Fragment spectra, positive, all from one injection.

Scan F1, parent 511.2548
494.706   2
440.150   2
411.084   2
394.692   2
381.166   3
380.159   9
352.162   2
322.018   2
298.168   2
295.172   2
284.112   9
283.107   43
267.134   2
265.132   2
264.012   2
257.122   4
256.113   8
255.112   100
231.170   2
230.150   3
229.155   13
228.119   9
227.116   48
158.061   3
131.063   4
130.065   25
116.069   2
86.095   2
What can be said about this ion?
C27H35N4O6+; most likely C27H34N4O6 as [M+H]+. No structure assigned. tR 3.0 min.
Annotated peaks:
380.159 C21H22N3O4+ (loss of C6H13NO2)
283.107 C16H15N2O3+
255.112 C15H15N2O2+
229.155 C11H21N2O3+
227.116 C14H15N2O+
130.065 C9H8N+

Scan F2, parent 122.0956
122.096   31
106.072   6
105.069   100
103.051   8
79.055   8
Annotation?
Composition C8H12N+; not identified further. tR 3.1 min.
Annotated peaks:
122.096 C8H12N+ precursor
105.069 C8H9+ (loss of NH3)
79.055 C6H7+ (loss of C2H5N)

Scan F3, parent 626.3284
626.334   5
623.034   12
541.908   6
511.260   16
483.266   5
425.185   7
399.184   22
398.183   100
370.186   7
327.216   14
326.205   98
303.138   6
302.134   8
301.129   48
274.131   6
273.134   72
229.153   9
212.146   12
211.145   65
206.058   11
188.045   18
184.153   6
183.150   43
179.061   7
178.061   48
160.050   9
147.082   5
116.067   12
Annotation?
C31H44N7O7+; most likely C31H43N7O7 as [M+H]+. No structure assigned. Class: Carboxylic acids and derivatives. tR 3.1 min.
Annotated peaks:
626.334 C31H44N7O7+ precursor
511.260 C30H33N5O3+•
398.183 C20H24N5O4+
274.131 C18H16N3+
211.145 C11H19N2O2+
188.045 C9H6N3O2+
183.150 C10H19N2O+
179.061 C12H7N2+
178.061 C8H8N3O2+
160.050 C8H6N3O+

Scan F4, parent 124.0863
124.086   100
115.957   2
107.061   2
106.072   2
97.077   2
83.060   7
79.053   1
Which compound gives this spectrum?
Composition C6H10N3+; not identified further. Class: Diazines. tR 8.2 min.
Annotated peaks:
124.086 C6H10N3+ precursor
107.061 C6H7N2+ (loss of NH3)
97.077 C5H9N2+ (loss of HCN)
83.060 C4H7N2+ (loss of C2H3N)

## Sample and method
Species named by the depositors: Homo sapiens
Mass spectrometer: maXis
Preparation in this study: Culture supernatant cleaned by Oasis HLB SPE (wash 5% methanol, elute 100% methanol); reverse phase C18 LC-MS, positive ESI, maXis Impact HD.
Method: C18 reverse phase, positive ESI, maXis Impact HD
Setting: anaerobic
Extract: SPE, 100% methanol elution
Strain: Peptoniphilus sp. BV3C26
Medium: tryptic soy broth
Material: culture supernatant
Data set: HMP cultures full set
Keywords: bacteria, cultures, gut
Repository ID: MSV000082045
